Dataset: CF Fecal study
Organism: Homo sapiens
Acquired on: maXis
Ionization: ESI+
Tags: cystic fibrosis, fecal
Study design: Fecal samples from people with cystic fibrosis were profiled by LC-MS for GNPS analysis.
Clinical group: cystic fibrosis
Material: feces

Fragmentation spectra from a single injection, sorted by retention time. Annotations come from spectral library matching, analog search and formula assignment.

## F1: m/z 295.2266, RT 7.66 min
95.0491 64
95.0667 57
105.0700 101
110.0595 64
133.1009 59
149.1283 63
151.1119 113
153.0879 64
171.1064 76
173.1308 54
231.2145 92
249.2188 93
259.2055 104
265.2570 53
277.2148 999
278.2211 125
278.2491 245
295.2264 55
Likely formula C18H30O3 ([M+H]+, ion C18H31O3+). Confidence 0.90.
Peak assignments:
- 295.2264: C18H31O3+ precursor
- 277.2148: C18H29O2+ loss of H2O
- 259.2055: C18H27O+ loss of 2 H2O
- 151.1119: C10H15O+ loss of C8H16O2
- 133.1009: C10H13+ loss of C8H18O3
- 105.0700: C8H9+ loss of C10H22O3
- 95.0491: C6H7O+

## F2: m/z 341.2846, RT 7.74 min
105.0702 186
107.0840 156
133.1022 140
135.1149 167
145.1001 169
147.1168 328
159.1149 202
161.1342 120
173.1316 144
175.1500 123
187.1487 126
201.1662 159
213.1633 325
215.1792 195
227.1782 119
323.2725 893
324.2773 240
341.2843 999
Composition C24H37O+; not identified further. Class: Steroids and steroid derivatives. Confidence 0.97.
Peak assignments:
- 341.2843: C24H37O+ precursor
- 323.2725: C24H35+ loss of H2O
- 227.1782: C17H23+ loss of C7H14O
- 215.1792: C16H23+ loss of C8H14O
- 213.1633: C16H21+ loss of C8H16O
- 187.1487: C14H19+ loss of C10H18O
- 173.1316: C13H17+ loss of C11H20O
- 147.1168: C11H15+ loss of C13H22O
- 105.0702: C8H9+

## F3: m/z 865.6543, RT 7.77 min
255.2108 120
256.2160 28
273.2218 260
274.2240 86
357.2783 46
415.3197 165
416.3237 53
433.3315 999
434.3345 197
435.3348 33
Composition C54H89O8+; not identified further. Confidence 0.92.
Peak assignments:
- 433.3315: C27H45O4+
- 415.3197: C27H43O3+
- 357.2783: C24H37O2+
- 273.2218: C19H29O+
- 255.2108: C19H27+

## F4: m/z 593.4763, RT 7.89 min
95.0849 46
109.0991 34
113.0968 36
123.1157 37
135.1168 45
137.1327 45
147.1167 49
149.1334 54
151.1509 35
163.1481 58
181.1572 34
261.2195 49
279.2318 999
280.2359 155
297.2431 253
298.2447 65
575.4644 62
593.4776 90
Composition C36H65O6+; not identified further. Confidence 1.00.
Peak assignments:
- 593.4776: C36H65O6+ precursor
- 575.4644: C36H63O5+ loss of H2O
- 297.2431: C18H33O3+
- 279.2318: C18H31O2+
- 163.1481: C12H19+
- 149.1334: C11H17+
- 147.1167: C11H15+
- 137.1327: C10H17+
- 135.1168: C10H15+
- 95.0849: C7H11+

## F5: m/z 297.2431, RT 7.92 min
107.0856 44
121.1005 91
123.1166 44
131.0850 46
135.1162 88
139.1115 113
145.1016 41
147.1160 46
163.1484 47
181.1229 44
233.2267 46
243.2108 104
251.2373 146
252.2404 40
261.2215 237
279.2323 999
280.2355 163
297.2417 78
Composition C18H33O3+; not identified further. Confidence 1.00.
Peak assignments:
- 297.2417: C18H33O3+ precursor
- 279.2323: C18H31O2+ loss of H2O
- 261.2215: C18H29O+ loss of 2 H2O
- 251.2373: C17H31O+ loss of CH2O2
- 243.2108: C18H27+ loss of 3 H2O
- 233.2267: C17H29+ loss of CH2O2 + H2O
- 181.1229: C11H17O2+ loss of C7H16O
- 163.1484: C12H19+ loss of C6H14O3
- 147.1160: C11H15+ loss of C7H18O3
- 145.1016: C11H13+ loss of C7H20O3
- 139.1115: C9H15O+ loss of C9H18O2
- 135.1162: C10H15+ loss of C8H18O3
- 131.0850: C10H11+ loss of C8H22O3
- 123.1166: C9H15+ loss of C9H18O3
- 121.1005: C9H13+ loss of C9H20O3
- 107.0856: C8H11+ loss of C10H22O3

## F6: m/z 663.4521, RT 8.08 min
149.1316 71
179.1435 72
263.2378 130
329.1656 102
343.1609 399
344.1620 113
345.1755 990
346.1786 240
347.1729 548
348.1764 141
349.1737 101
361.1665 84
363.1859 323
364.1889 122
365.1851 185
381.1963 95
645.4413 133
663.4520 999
Best formula C34H56F2N8O3 as [M+H]+; not identified further.
Peak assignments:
- 663.4520: C34H57F2N8O3+ precursor
- 645.4413: C34H55F2N8O2+ loss of H2O
- 149.1316: C11H17+

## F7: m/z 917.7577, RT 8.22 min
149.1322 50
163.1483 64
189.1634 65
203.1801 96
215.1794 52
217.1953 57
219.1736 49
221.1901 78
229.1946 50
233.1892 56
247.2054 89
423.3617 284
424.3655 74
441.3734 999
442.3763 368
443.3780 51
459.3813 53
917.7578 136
Composition C60H101O6+; not identified further. Class: Prenol lipids. Confidence 0.97.
Peak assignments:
- 917.7578: C60H101O6+ precursor
- 459.3813: C30H51O3+
- 441.3734: C30H49O2+
- 423.3617: C30H47O+
- 247.2054: C17H27O+
- 233.1892: C16H25O+
- 229.1946: C17H25+
- 221.1901: C15H25O+
- 219.1736: C15H23O+
- 217.1953: C16H25+
- 215.1794: C16H23+
- 203.1801: C15H23+
- 189.1634: C14H21+
- 163.1483: C12H19+
- 149.1322: C11H17+

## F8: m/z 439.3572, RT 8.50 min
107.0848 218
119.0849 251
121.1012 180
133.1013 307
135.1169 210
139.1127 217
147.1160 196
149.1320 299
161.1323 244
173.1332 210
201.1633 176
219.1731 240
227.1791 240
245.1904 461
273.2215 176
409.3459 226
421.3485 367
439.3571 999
Composition C30H47O2+; not identified further. Confidence 1.00.
Peak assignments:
- 439.3571: C30H47O2+ precursor
- 421.3485: C30H45O+ loss of H2O
- 409.3459: C29H45O+ loss of CH2O
- 273.2215: C19H29O+ loss of C11H18O
- 245.1904: C17H25O+ loss of C13H22O
- 227.1791: C17H23+
- 219.1731: C15H23O+
- 201.1633: C15H21+
- 173.1332: C13H17+
- 161.1323: C12H17+
- 149.1320: C11H17+
- 147.1160: C11H15+
- 135.1169: C10H15+
- 133.1013: C10H13+
- 121.1012: C9H13+
- 119.0849: C9H11+
- 107.0848: C8H11+

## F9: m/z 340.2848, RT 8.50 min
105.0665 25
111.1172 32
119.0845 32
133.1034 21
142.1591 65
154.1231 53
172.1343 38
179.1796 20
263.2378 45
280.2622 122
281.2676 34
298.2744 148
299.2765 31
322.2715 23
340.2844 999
Composition C20H38NO3+; not identified further. Confidence 0.99.
Peak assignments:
- 340.2844: C20H38NO3+ precursor
- 298.2744: C18H36NO2+ loss of C2H2O
- 280.2622: C18H34NO+ loss of C2H4O2
- 263.2378: C18H31O+ loss of C2H7NO2
- 179.1796: C13H23+ loss of C7H15NO3
- 154.1231: C9H16NO+ loss of C11H22O2
- 142.1591: C9H20N+ loss of C11H18O3
- 119.0845: C9H11+
- 111.1172: C8H15+

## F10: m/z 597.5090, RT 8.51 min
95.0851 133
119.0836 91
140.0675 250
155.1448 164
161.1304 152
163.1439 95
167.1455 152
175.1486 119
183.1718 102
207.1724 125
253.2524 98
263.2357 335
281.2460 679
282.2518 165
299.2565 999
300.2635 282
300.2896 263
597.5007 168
Composition C36H69O6+; not identified further. Confidence 0.92.
Peak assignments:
- 299.2565: C18H35O3+
- 281.2460: C18H33O2+
- 263.2357: C18H31O+
- 253.2524: C17H33O+
- 175.1486: C13H19+
- 95.0851: C7H11+

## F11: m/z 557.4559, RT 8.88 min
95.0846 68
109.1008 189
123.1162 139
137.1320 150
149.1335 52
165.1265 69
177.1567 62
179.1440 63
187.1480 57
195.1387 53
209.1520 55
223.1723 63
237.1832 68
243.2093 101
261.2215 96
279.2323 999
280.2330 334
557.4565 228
Composition C36H61O4+; not identified further. Class: Fatty Acyls. Confidence 1.00.
Peak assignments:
- 557.4565: C36H61O4+ precursor
- 279.2323: C18H31O2+
- 261.2215: C18H29O+
- 195.1387: C12H19O2+
- 187.1480: C14H19+
- 179.1440: C12H19O+
- 165.1265: C11H17O+
- 137.1320: C10H17+
- 123.1162: C9H15+
- 109.1008: C8H13+
- 95.0846: C7H11+

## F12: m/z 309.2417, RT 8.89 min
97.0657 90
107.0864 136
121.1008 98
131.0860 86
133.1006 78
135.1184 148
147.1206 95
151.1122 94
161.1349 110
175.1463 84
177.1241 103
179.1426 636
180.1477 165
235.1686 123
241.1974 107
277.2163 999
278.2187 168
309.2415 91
Composition C19H33O3+; not identified further. Class: Fatty Acyls. Confidence 1.00.
Peak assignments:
- 309.2415: C19H33O3+ precursor
- 277.2163: C18H29O2+ loss of CH4O
- 235.1686: C15H23O2+ loss of C4H10O
- 179.1426: C12H19O+ loss of C7H14O2
- 151.1122: C10H15O+ loss of C9H18O2
- 133.1006: C10H13+ loss of C9H20O3
- 131.0860: C10H11+ loss of C9H22O3
- 121.1008: C9H13+ loss of C10H20O3
- 107.0864: C8H11+
- 97.0657: C6H9O+

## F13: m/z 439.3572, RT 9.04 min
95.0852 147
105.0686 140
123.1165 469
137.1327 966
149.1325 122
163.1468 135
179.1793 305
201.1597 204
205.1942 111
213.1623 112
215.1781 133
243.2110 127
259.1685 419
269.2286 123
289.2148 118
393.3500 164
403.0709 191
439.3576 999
Composition C30H47O2+; not identified further. Class: Prenol lipids. Confidence 1.00.
Peak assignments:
- 439.3576: C30H47O2+ precursor
- 393.3500: C29H45+ loss of CH2O2
- 289.2148: C19H29O2+ loss of C11H18
- 259.1685: C17H23O2+ loss of C13H24
- 243.2110: C18H27+ loss of C12H20O2
- 205.1942: C15H25+
- 179.1793: C13H23+
- 149.1325: C11H17+
- 137.1327: C10H17+
- 123.1165: C9H15+
- 95.0852: C7H11+

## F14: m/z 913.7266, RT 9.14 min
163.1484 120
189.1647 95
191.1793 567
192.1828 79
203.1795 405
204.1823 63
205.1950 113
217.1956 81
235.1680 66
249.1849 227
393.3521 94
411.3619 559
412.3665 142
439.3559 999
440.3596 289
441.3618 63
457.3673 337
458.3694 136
Composition C60H97O6+; not identified further. Confidence 0.96.
Peak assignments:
- 457.3673: C30H49O3+
- 439.3559: C30H47O2+
- 411.3619: C29H47O+
- 393.3521: C29H45+
- 249.1849: C16H25O2+
- 235.1680: C15H23O2+
- 217.1956: C16H25+
- 205.1950: C15H25+
- 203.1795: C15H23+
- 191.1793: C14H23+
- 189.1647: C14H21+
- 163.1484: C12H19+

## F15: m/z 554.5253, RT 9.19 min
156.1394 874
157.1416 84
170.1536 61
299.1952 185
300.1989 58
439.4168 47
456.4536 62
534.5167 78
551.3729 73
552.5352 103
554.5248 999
Not annotated.

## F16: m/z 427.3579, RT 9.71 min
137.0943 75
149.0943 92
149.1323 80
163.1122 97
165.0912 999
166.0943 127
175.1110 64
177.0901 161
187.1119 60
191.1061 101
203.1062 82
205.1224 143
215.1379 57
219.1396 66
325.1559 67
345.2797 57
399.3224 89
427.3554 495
Composition C29H47O2+; not identified further. Class: Prenol lipids. Confidence 0.94.
Peak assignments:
- 345.2797: C23H37O2+ loss of C6H10
- 205.1224: C13H17O2+
- 203.1062: C13H15O2+
- 191.1061: C12H15O2+
- 187.1119: C13H15O+
- 177.0901: C11H13O2+
- 175.1110: C12H15O+
- 165.0912: C10H13O2+
- 163.1122: C11H15O+
- 149.1323: C11H17+

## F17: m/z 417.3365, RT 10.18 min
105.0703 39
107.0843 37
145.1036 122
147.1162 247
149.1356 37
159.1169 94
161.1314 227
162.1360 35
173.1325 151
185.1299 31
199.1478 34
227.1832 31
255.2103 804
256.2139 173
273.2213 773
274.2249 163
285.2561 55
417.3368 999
Level 3: C27H44O3 | [M+H]+ | Tigogenin or isomer | CC1CCC2(OC1)OC1CC3C4CCC5CC(O)CCC5(C)C4CCC3(C)C1C2C. Belongs to Lipids and lipid-like molecules > Prenol lipids.
Peak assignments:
- 417.3368: C27H45O3+ precursor
- 285.2561: C21H33+ loss of C6H12O3
- 273.2213: C19H29O+ loss of C8H16O2
- 255.2103: C19H27+ loss of C8H18O3
- 173.1325: C13H17+
- 161.1314: C12H17+
- 159.1169: C12H15+
- 147.1162: C11H15+
- 105.0703: C8H9+

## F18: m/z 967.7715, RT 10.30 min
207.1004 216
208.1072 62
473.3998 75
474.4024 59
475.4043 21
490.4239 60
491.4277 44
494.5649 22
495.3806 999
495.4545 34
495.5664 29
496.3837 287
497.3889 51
Composition C62H104NaO6+; not identified further. Class: Prenol lipids. Confidence 0.94.
Peak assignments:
- 491.4277: C28H59O6+
- 473.3998: C31H53O3+
- 207.1004: C12H15O3+

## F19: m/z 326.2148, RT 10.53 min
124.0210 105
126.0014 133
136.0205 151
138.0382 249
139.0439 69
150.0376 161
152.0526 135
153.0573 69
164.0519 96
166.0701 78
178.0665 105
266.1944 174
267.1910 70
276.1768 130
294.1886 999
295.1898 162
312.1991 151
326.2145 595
Likely formula C18H31NO2S ([M+H]+, ion C18H32NO2S+). Confidence 0.97.
Structure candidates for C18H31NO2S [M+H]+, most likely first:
- 17% CCCCCCCCCCCCCc1scnc1C(=O)OC (in silico)
- 83% not listed
Peak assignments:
- 326.2145: C18H32NO2S+ precursor
- 312.1991: C17H30NO2S+ loss of CH2
- 294.1886: C17H28NOS+ loss of CH4O
- 276.1768: C17H26NS+ loss of CH6O2
- 266.1944: C16H28NS+ loss of C2H4O2
- 164.0519: C9H10NS+ loss of C9H22O2
- 152.0526: C8H10NS+ loss of C10H22O2
- 150.0376: C8H8NS+ loss of C10H24O2
- 126.0014: C5H4NOS+
- 124.0210: C6H6NS+

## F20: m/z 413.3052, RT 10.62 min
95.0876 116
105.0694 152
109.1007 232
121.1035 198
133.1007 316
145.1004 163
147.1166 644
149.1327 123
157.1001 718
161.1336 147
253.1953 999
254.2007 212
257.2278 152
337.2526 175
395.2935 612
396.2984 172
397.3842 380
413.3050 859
Composition C27H41O3+; not identified further. Confidence 1.00.
Peak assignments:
- 413.3050: C27H41O3+ precursor
- 395.2935: C27H39O2+ loss of H2O
- 337.2526: C24H33O+ loss of C3H8O2
- 253.1953: C19H25+ loss of C8H16O3
- 157.1001: C12H13+
- 149.1327: C11H17+
- 147.1166: C11H15+
- 145.1004: C11H13+
- 133.1007: C10H13+
- 109.1007: C8H13+
- 105.0694: C8H9+

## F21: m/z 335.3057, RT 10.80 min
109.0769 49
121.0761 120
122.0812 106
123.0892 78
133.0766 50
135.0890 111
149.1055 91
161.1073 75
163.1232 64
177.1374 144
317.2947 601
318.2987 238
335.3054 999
Likely formula C21H38N2O ([M+H]+, ion C21H39N2O+). Confidence 0.92.
Peak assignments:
- 335.3054: C21H39N2O+ precursor
- 317.2947: C21H37N2+ loss of H2O
- 163.1232: C10H15N2+ loss of C11H24O
- 161.1073: C10H13N2+ loss of C11H26O
- 133.0766: C8H9N2+
- 121.0761: C7H9N2+
- 109.0769: C6H9N2+

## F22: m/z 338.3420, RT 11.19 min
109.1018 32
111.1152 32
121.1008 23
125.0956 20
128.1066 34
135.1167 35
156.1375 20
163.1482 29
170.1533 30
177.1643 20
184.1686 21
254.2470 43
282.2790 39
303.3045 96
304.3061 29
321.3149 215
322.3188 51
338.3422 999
Composition C22H44NO+; not identified further. Class: Fatty Acyls. Confidence 1.00.
Peak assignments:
- 338.3422: C22H44NO+ precursor
- 321.3149: C22H41O+ loss of NH3
- 303.3045: C22H39+ loss of H2O + NH3
- 282.2790: C18H36NO+ loss of C4H8
- 254.2470: C16H32NO+ loss of C6H12
- 184.1686: C11H22NO+ loss of C11H22
- 177.1643: C13H21+ loss of C9H23NO
- 170.1533: C10H20NO+ loss of C12H24
- 163.1482: C12H19+ loss of C10H25NO
- 156.1375: C9H18NO+ loss of C13H26
- 135.1167: C10H15+
- 128.1066: C7H14NO+
- 125.0956: C8H13O+
- 121.1008: C9H13+
- 109.1018: C8H13+

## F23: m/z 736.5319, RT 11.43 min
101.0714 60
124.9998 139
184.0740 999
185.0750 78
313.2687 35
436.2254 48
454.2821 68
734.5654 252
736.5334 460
[M+H]+ of PC O-34:6, C42H74NO7P (rule-based lipid annotation). Sum composition; the individual chains are not resolved.
Peak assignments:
- 736.5334: C42H75NO7P+ precursor
- 436.2254: C23H35NO5P+
- 184.0740: C5H15NO4P+
- 124.9998: C2H6O4P+

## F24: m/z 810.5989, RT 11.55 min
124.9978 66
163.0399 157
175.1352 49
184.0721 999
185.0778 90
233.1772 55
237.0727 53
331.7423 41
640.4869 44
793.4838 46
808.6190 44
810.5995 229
phosphatidylcholine; PC 38:4; C46H84NO8P; [M+H]+.
Peak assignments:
- 810.5995: C46H85NO8P+ precursor
- 184.0721: C9H12O4+•
- 163.0399: C9H7O3+

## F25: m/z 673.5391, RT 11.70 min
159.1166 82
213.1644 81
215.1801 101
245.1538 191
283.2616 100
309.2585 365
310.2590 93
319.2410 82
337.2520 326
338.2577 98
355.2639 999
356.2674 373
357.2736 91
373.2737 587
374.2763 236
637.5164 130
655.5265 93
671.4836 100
Likely formula C42H72O6 ([M+H]+, ion C42H73O6+). Class: Steroids and steroid derivatives. Confidence 0.95.
Peak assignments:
- 655.5265: C42H71O5+ loss of H2O
- 637.5164: C42H69O4+ loss of 2 H2O
- 373.2737: C24H37O3+
- 355.2639: C24H35O2+
- 337.2520: C24H33O+
- 319.2410: C24H31+
- 309.2585: C23H33+
- 283.2616: C18H35O2+
- 245.1538: C16H21O2+
- 215.1801: C16H23+
- 213.1644: C16H21+
- 159.1166: C12H15+

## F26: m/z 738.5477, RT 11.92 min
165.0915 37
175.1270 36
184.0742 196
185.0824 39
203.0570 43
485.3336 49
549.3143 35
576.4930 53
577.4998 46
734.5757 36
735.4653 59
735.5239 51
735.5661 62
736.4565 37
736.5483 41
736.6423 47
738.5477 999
Level 3: PC O-34:5 | C42H76NO7P | [M+H]+.
Peak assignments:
- 738.5477: C42H77NO7P+ precursor
- 577.4998: C40H65O2+ loss of C2H12NO5P
- 203.0570: C11H9NO3+•
- 185.0824: C12H11NO+•
- 184.0742: C5H15NO4P+
- 165.0915: C10H13O2+

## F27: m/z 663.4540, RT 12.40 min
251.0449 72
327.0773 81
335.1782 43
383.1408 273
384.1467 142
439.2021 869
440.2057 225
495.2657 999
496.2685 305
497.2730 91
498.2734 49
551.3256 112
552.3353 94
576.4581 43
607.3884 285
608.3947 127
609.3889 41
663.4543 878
Neutral formula C42H63O4P ([M+H]+); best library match Tris(2,4-di-tert-butylphenyl)phosphate, SMILES CC(C)(C)c1ccc(OP(=O)(Oc2ccc(C(C)(C)C)cc2C(C)(C)C)Oc2ccc(C(C)(C)C)cc2C(C)(C)C)c(C(C)(C)C)c1. Belongs to Organic acids and derivatives / Organic phosphoric acids and derivatives.
Peak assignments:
- 663.4543: C42H64O4P+ precursor
- 607.3884: C38H56O4P+ loss of C4H8
- 551.3256: C34H48O4P+ loss of C8H16
- 495.2657: C30H40O4P+ loss of C12H24
- 439.2021: C26H32O4P+
- 384.1467: C22H25O4P+•
- 383.1408: C22H24O4P+
- 327.0773: C18H16O4P+

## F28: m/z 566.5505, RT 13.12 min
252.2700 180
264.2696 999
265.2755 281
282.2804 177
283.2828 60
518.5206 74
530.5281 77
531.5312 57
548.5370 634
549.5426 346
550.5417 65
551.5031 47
Level 3: Cer 18:1;O2/18:0 | C36H71NO3 | [M+H]+.
Peak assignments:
- 548.5370: C36H70NO2+ loss of H2O
- 530.5281: C36H68NO+ loss of 2 H2O
- 282.2804: C18H36NO+
- 264.2696: C18H34N+
